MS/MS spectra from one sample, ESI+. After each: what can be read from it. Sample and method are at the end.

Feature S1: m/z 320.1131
[59.890:21; 81.070:24; 90.084:21; 100.925:23; 128.016:21; 149.096:38; 211.075:359 [C14H11O2+ (loss of C2H7NO4)]; 212.079:46; 215.123:23; 239.070:999 [C15H11O3+ (loss of CH7NO3)]; 240.074:74; 257.081:73 [C15H13O4+ (loss of CH5NO2)]; 274.181:50; 302.175:386]
Result: Ion C16H18NO6+, likely [M+NH4]+ of C16H14O6; structure open. RT 3.4 min.

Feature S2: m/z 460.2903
[55.055:33; 60.045:75 [C2H6NO+]; 84.081:33; 100.076:27; 101.060:142 [C5H9O2+]; 112.076:35; 118.086:30; 126.091:29; 130.086:53 [C6H12NO2+]; 136.062:36; 137.096:28; 140.071:26; 140.107:31; 142.086:266 [C7H12NO2+]; 158.118:219 [C8H16NO2+]; 160.097:999 [C7H14NO3+]; 161.100:38; 188.129:86 [C9H18NO3+]; 200.128:36; 218.139:673 [C10H20NO4+]; 219.142:35; 272.186:137 [C14H26NO4+ (loss of C9H16O4)]; 302.196:54 [C15H28NO5+ (loss of C8H14O3)]; 332.207:65 [C16H30NO6+ (loss of C7H12O2)]; 370.222:32; 388.231:30; 442.281:43 [C23H40NO7+ (loss of H2O)]; 460.296:177 [C23H42NO8+ (precursor)]]
Result: Precursor ion composition C23H42NO8+; no structure assigned. RT 3.4 min.

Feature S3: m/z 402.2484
[55.055:41 [C4H7+]; 81.070:33 [C6H9+]; 83.050:45 [C5H7O+]; 84.081:54 [C5H10N+]; 88.040:32 [C3H6NO2+]; 100.076:226 [C5H10NO+]; 101.060:110 [C5H9O2+]; 112.076:119 [C6H10NO+]; 113.137:39; 118.086:39 [C5H12NO2+]; 126.091:47 [C7H12NO+]; 133.102:40 [C10H13+]; 152.071:194 [C8H10NO2+]; 170.081:41 [C8H12NO3+]; 171.117:46 [C13H15+]; 182.139:39; 188.092:150 [C8H14NO4+]; 218.150:35; 306.206:72 [C18H28NO3+ (loss of C2H8O4)]; 324.217:117 [C18H30NO4+ (loss of C2H6O3)]; 342.228:457 [C18H32NO5+ (loss of C2H4O2)]; 343.231:51; 348.217:154 [C20H30NO4+ (loss of 3 H2O)]; 366.228:103 [C20H32NO5+ (loss of 2 H2O)]; 375.121:45; 382.942:44; 384.240:84; 402.249:999 [C20H36NO7+ (precursor)]]
Result: Ion C20H36NO7+, likely [M+H]+ of C20H35NO7; structure open. RT 3.5 min.

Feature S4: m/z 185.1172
[55.055:302 [C4H7+ (loss of C6H10O3)]; 56.965:47; 57.034:67 [C3H5O+ (loss of C7H12O2)]; 61.998:45; 67.055:111 [C5H7+ (loss of C5H10O3)]; 69.070:999 [C5H9+ (loss of C5H8O3)]; 79.054:381 [C6H7+ (loss of C4H10O3)]; 81.070:467 [C6H9+ (loss of C4H8O3)]; 83.049:187 [C5H7O+ (loss of C5H10O2)]; 84.960:118; 91.054:49 [C7H7+ (loss of C3H10O3)]; 93.070:755 [C7H9+ (loss of C3H8O3)]; 95.086:232 [C7H11+ (loss of C3H6O3)]; 97.065:403 [C6H9O+ (loss of C4H8O2)]; 97.101:393 [C7H13+ (loss of C3H4O3)]; 105.070:98 [C8H9+ (loss of C2H8O3)]; 107.086:152 [C8H11+ (loss of C2H6O3)]; 117.070:116 [C9H9+ (loss of CH8O3)]; 121.101:621 [C9H13+ (loss of CH2O2 + H2O)]; 123.081:54; 129.070:175; 130.046:91; 131.086:105 [C10H11+ (loss of 3 H2O)]; 139.112:385 [C9H15O+ (loss of CH2O2)]; 143.086:234; 149.095:64; 157.102:137]
Result: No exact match. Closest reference: 10-Methoxy-10-oxodecanoic acid, COC(=O)CCCCCCCCC(=O)O ([M+H-H2O]+ 199.1329), shifted by -14.0157 (-CH2). (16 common, 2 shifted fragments) Ion formula C10H17O3+. The scaffold is a hypothesis. RT 3.7 min.

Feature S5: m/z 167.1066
[56.965:76; 67.055:132 [C5H7+ (loss of C5H8O2)]; 69.070:67 [C5H9+ (loss of C5H6O2)]; 79.055:331 [C6H7+ (loss of C4H8O2)]; 81.034:40 [C5H5O+ (loss of C5H10O)]; 81.070:72 [C6H9+ (loss of C4H6O2)]; 83.049:68 [C5H7O+ (loss of C5H8O)]; 84.960:539; 85.028:44 [C4H5O2+ (loss of C6H10)]; 91.054:59 [C7H7+ (loss of C3H8O2)]; 93.070:383 [C7H9+ (loss of C3H6O2)]; 95.086:93 [C7H11+ (loss of C3H4O2)]; 97.065:51 [C6H9O+ (loss of C4H6O)]; 102.970:103; 105.070:117 [C8H9+ (loss of C2H6O2)]; 107.049:73 [C7H7O+ (loss of C3H8O)]; 107.086:999 [C8H11+ (loss of C2H4O2)]; 108.089:48; 109.064:39; 119.086:56 [C9H11+ (loss of CH4O2)]; 121.101:973 [C9H13+ (loss of CH2O2)]; 122.104:50; 123.080:143 [C8H11O+ (loss of C2H4O)]; 125.096:50 [C8H13O+ (loss of C2H2O)]; 131.086:228 [C10H11+ (loss of 2 H2O)]; 139.112:67 [C9H15O+ (loss of CO)]; 149.096:462 [C10H13O+ (loss of H2O)]; 167.107:431 [C10H15O2+ (precursor)]]
Result: Composition C10H15O2+; not identified further. RT 3.7 min.

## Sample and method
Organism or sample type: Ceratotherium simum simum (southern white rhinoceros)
Mass spectrometer: Q Exactive
Study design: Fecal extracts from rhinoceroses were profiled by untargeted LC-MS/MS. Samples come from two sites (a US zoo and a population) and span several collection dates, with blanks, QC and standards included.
This injection: sex: female; material: feces; method: C18 reverse phase, positive ESI, Q Exactive; extract: methanol-water (1:1); health: healthy
Data set: SD Zoo - Rhino fecal samples 2019
